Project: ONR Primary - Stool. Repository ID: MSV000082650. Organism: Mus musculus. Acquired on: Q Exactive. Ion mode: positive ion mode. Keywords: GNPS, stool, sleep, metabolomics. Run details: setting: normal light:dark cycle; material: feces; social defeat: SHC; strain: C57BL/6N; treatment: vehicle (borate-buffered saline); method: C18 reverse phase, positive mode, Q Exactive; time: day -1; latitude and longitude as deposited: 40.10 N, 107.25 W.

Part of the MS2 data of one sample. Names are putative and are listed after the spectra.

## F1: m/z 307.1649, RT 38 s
**top** 307.1650 [precursor]
**high** 261.1600 [C15H21N2O2+ (CH2O2 lost)]
**mid** 84.0810 [C5H10N+], 98.0967 [C6H12N+]
**low** 289.1185, 58.0656 [C3H8N+], 86.0969 [C5H12N+], 87.0442 [C4H7O2+], 122.0714, 264.2567, 253.9235, 72.0811 [C4H10N+], 129.8644, 57.9175
## F2: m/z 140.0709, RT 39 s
**top** 69.0702 [C5H9+ (C2HNO2 lost)], 140.0706 [precursor]
**high** 116.9658, 112.0757 [C6H10NO+ (CO lost)]
**mid** 70.0654 [C4H8N+ (C3H2O2 lost)], 95.0492 [C6H7O+ (CH3NO lost)], 74.0967, 112.0391 [C5H6NO2+ (C2H4 lost)], 80.9453, 98.9841, 67.0547 [C5H7+ (C2H3NO2 lost)], 94.0653 [C6H8N+ (CH2O2 lost)], 97.0647 [C6H9O+ (HNCO lost)], 122.0603 [C7H8NO+ (H2O lost)]
**low** 98.0599
## F3: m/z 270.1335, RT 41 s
**top** 270.1334 [precursor]
**high** 140.0706 [C7H10NO2+], 224.1283 [C12H18NO3+ (CH2O2 lost)]
**mid** 85.0649 [C5H9O+]
**low** 67.0546 [C5H7+], 125.0469 [C6H7NO2+•], 70.0653 [C4H8N+], 211.1451, 84.0807
## F4: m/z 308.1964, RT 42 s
**top** 308.1973 [precursor]
**high** 84.0810 [C5H10N+], 130.0863 [C6H12NO2+]
**mid** 137.1071 [C8H13N2+], 110.0714 [C5H8N3+], 85.0650 [C5H9O+]
**low** 126.0914 [C7H12NO+], 242.0014, 142.0510, 60.0560, 158.1652 [C8H20N3+], 60.0447 [C2H6NO+], 122.0721 [C6H8N3+]
## F5: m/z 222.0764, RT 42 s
**top** 194.0813 [C10H12NO3+ (CO lost)], 87.0442 [C4H7O2+]
**high** 108.0444 [C6H6NO+], 222.0751 [precursor], 204.0658 [C11H10NO3+ (H2O lost)], 176.1069
**mid** 176.0707 [C10H10NO2+ (CH2O2 lost)], 178.0862 [C10H12NO2+ (CO2 lost)], 160.0758 [C10H10NO+ (CH2O3 lost)], 175.0871, 135.0555, 178.1227, 149.0717, 136.0399 [C7H6NO2+ (C4H6O2 lost)], 148.0758 [C9H10NO+ (C2H2O3 lost)], 134.0600 [C8H8NO+ (C3H4O3 lost)], 203.0814, 204.0839
**low** 176.0926, 58.0655, 66.0914, 66.9825
## F6: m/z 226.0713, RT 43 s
**top** 180.0655 [C9H10NO3+ (CH2O2 lost)], 226.0716 [precursor], 140.0708 [C7H10NO2+ (C3H2O3 lost)]
**high** 70.0655 [C4H8N+], 152.0704 [C8H10NO2+ (C2H2O3 lost)], 182.0814 [C9H12NO3+ (CO2 lost)], 136.0759 [C8H10NO+ (C2H2O4 lost)], 87.0441 [C4H7O2+]
**mid** 208.0604 [C10H10NO4+ (H2O lost)], 84.0810, 126.0547 [C6H8NO2+], 162.0550 [C9H8NO2+ (CH2O2 + H2O lost)], 180.1144, 154.0865 [C8H12NO2+ (C2O3 lost)], 208.0970
**low** 55.0549 [C4H7+], 139.0024, 152.1080, 111.9398, 134.1198
## F7: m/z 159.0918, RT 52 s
**top** 159.0918 [precursor], 132.0809 [C9H10N+ (HCN lost)]
**mid** 130.0652 [C9H8N+ (CH3N lost)], 142.0654 [C10H8N+ (NH3 lost)]
**low** 112.0757, 72.9375, 115.0536 [C9H7+ (CH4N2 lost)], 117.0572, 86.9613, 57.0338
## F8: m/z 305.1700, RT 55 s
**top** 100.0757 [C5H10NO+], 146.0810 [C6H12NO3+]
**high** 259.1646 [C12H23N2O4+ (CH2O2 lost)]
**mid** 86.0967 [C5H12N+], 116.0708 [C5H10NO2+], 132.1017 [C6H14NO2+], 292.9266, 130.0857 [C6H12NO2+], 84.0804 [C5H10N+], 82.0652 [C5H8N+], 241.1537 [C12H21N2O3+ (CH2O2 + H2O lost)], 188.0695
**low** 53.0485
## F9: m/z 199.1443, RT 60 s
**top** 199.1443 [precursor]
**high** 153.1385 [C9H17N2+ (CH2O2 lost)], 74.0968 [C4H12N+]
**mid** 72.0811 [C4H10N+], 114.0664, 176.9808, 100.0757 [C5H10NO+ (C5H9NO lost)], 103.0557
**low** 68.0348, 103.8656
## F10: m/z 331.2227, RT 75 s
**top** 84.0810 [C5H10N+], 130.0864 [C6H12NO2+], 331.2238 [precursor]
**high** 268.1914 [C15H26NO3+ (CH5NO2 lost)]
**mid** 86.0971 [C5H12N+], 199.1506, 171.9971, 317.0025
**low** 305.8037, 184.1344, 60.0924, 51.9145
## F11: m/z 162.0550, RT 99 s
**top** 162.0551 [precursor]
**mid** 134.0601 [C8H8NO+ (CO lost)], 144.0445 [C9H6NO+ (H2O lost)], 116.0495 [C8H6N+ (CH2O2 lost)]
**low** 89.0386 [C7H5+ (C2H3NO2 lost)], 106.0651 [C7H8N+ (C2O2 lost)]
## F12: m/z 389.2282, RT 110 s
**top** 84.0809 [C5H10N+], 128.0705 [C6H10NO2+], 130.0864 [C6H12NO2+]
**high** 203.1025 [C8H15N2O4+], 389.2288 [precursor]
**mid** 142.0860 [C7H12NO2+], 98.0964 [C6H12N+], 326.2413, 378.2376, 280.7499, 315.9027, 87.9556, 79.0475
## F13: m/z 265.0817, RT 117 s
**top** 247.0711 [C12H11N2O4+ (H2O lost)], 72.0810, 265.0811 [precursor], 221.0557 [C10H9N2O4+ (C2H4O lost)]
**high** 177.0669 [C9H9N2O2+ (C3H4O3 lost)]
**mid** 120.0806 [C8H10N+], 219.0767 [C11H11N2O3+ (CH2O2 lost)], 166.0865 [C9H12NO2+ (C3HNO3 lost)]
**low** 55.0548, 247.0966, 248.0741
## F14: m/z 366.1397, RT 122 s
**top** 138.0548 [C7H8NO2+]
**high** 126.0552 [C6H8NO2+], 204.0864 [C8H14NO5+], 168.0654 [C8H10NO3+], 186.0760 [C8H12NO4+]
**mid** 144.0660 [C6H10NO3+], 84.0810 [C5H10N+], 84.0447 [C4H6NO+], 326.9263, 120.0811 [C8H10N+], 89.0431
**low** 91.9126
## F15: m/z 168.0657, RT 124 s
**top** 126.0550 [C6H8NO2+ (C2H2O lost)], 138.0547 [C7H8NO2+ (CH2O lost)], 168.0655 [precursor]
**high** 96.0443 [C5H6NO+ (C3H4O2 lost)], 98.0600 [C5H8NO+ (C3H2O2 lost)], 122.0604 [C7H8NO+ (CH2O2 lost)]
**mid** 84.9599, 95.0604, 108.0444 [C6H6NO+ (C2H4O2 lost)], 150.0539
## F16: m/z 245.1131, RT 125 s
**top** 86.0965 [C5H12N+], 100.0392 [C4H6NO2+], 72.0447 [C3H6NO+]
**high** 128.0704 [C6H10NO2+], 227.1029 [C10H15N2O4+ (H2O lost)]
**mid** 70.0654 [C4H8N+], 110.0599 [C6H8NO+], 199.1091, 83.0173, 209.0918 [C10H13N2O3+ (2 H2O lost)], 84.0811 [C5H10N+], 98.0549
**low** 57.9481
## F17: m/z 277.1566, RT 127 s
**top** 118.0686 [C5H12NS+], 70.0654 [C4H8N+]
**high** 277.1555 [precursor]
**mid** 120.0806 [C8H10N+], 188.0711, 231.1488
## F18: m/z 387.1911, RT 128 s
**top** 60.0812 [C3H10N+], 387.1927 [precursor], 162.0548 [C9H8NO2+], 121.0650 [C8H9O+]
**high** 222.0769 [C11H12NO4+], 107.0491 [C7H7O+], 136.0757 [C8H10NO+], 300.1234 [C17H18NO4+ (C4H9NO lost)], 208.0602 [C10H10NO4+]
**mid** 147.0445 [C9H7O2+], 84.0807 [C5H10N+], 72.0809 [C4H10N+], 91.9135, 328.1176 [C18H18NO5+ (C3H9N lost)], 114.0657, 186.9124, 119.0490 [C8H7O+], 222.0950, 273.8698
## F19: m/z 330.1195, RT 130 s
**top** 132.0443 [C8H6NO+], 330.1193 [precursor]
**high** 244.1079 [C13H14N3O2+ (C2H2N2O2 lost)]
**mid** 137.0472 [C7H7NO2+•]
**low** 216.1130 [C12H14N3O+], 313.0928, 133.0517, 120.0444
## F20: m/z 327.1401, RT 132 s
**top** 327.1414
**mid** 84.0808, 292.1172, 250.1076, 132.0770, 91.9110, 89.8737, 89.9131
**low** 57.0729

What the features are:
F1 (307.1649): C16H23N2O4+; most likely C16H22N2O4 as [M+H]+. No structure assigned.
Structure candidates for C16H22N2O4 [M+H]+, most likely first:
- Metacytofilin, CNC1(CC(C)C)OC(=O)C(O)(Cc2ccccc2)NC1=O (0.19)
- not listed (0.81)
F2 (140.0709): The ion is C7H10NO2+. (p = 0.99)
F3 (270.1335): C13H20NO5+; most likely C13H19NO5 as [M+H]+. No structure assigned. (p = 0.93)
F4 (308.1964): The ion is C16H26N3O3+. (p = 1.00).
Structure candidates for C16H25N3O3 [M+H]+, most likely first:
- CC(=O)NC(CCCCn1c(C)nc2c1CCCC2)C(=O)O (in silico) (0.09)
- CC(=O)NC(CCCCn1ccnc1C1CCCC1)C(=O)O (in silico) (0.04)
- not listed (0.87)
F5 (222.0764): The ion is C11H12NO4+. (p = 0.99)
F6 (226.0713): C10H12NO5+; most likely C10H11NO5 as [M+H]+. No structure assigned. (p = 0.79)
F7 (159.0918): C10H11N2+; most likely C10H10N2 as [M+H]+. No structure assigned.
Structure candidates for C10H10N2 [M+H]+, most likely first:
- 1,2,3,4-tetrahydropyrrolo[2,3-b]indole, c1ccc2c3c([nH]c2c1)NCC3 (0.15)
- not listed (0.85)
F8 (305.1700): C13H25N2O6+; most likely C13H24N2O6 as [M+H]+. No structure assigned. Likely class: Carboxylic acids and derivatives.
Structure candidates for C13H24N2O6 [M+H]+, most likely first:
- CCC(C)C(NC(=O)C(NC(C)C(=O)O)C(C)O)C(=O)O (in silico) (0.05)
- CCC(C)C(NC(=O)C(C)NC(C(=O)O)C(C)O)C(=O)O (in silico) (0.05)
- not listed (0.90)
F9 (199.1443): The ion is C10H19N2O2+.
F10 (331.2227): C16H31N2O5+; most likely C16H30N2O5 as [M+H]+. No structure assigned. (p = 0.95).
Structure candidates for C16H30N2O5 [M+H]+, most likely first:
- NC(CCCCNC(=O)CCCCCCCCC(=O)O)C(=O)O (in silico) (0.12)
- NCCCCC(NC(=O)CCCCCCCCC(=O)O)C(=O)O (in silico) (0.07)
- not listed (0.81)
F11 (162.0550): C9H8NO2+; most likely C9H7NO2 as [M+H]+. No structure assigned.
F12 (389.2282): C18H33N2O7+; most likely C18H32N2O7 as [M+H]+. No structure assigned. (p = 0.91)
F13 (265.0817): Tentative composition C12H13N2O5+. (p = 0.64)
F14 (366.1397): [M+H-H2O]+ of C14H25NO11: Gal.beta.1-4GlcNAc, CC(=O)NC1C(O)OC(CO)C(OC2OC(CO)C(O)C(O)C2O)C1O, or an isomer much like it. (p = 0.94).
Structure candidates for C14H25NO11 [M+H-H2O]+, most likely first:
- Gal.beta.1-4GlcNAc, CC(=O)NC1C(O)OC(CO)C(OC2OC(CO)C(O)C(O)C2O)C1O (0.32)
- Glycan Lacto-N-biose, CC(=O)NC1C(O)OC(CO)C(O)C1OC1OC(CO)C(O)C(O)C1O (0.06)
- not listed (0.62)
F15 (168.0657): The ion is C8H10NO3+. Co-elutes with F14, which gives this ion as a fragment: possibly formed in the source.
F16 (245.1131): C10H17N2O5+; most likely C10H16N2O5 as [M+H]+. No structure assigned. Likely class: Carboxylic acids and derivatives.
Structure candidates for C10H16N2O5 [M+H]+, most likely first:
- Pinnatanine, C=CC(=CNC(=O)C(O)CC(N)C(=O)O)CO (0.15)
- not listed (0.85)
F17 (277.1566): C12H25N2O3S+; most likely C12H24N2O3S as [M+H]+. No structure assigned. (p = 0.98)
F18 (387.1911): C21H27N2O5+; most likely C21H27N2O5 as [M]+. No structure assigned. (p = 0.91).
Structure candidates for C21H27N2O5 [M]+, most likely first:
- C[N+](C)(C)C(Cc1ccc(O)cc1)C(=O)NC(Cc1ccc(O)cc1)C(=O)O (in silico) (0.22)
- not listed (0.78)
F19 (330.1195): Precursor ion composition C15H16N5O4+; no structure assigned.
F20 (327.1401): No annotation.
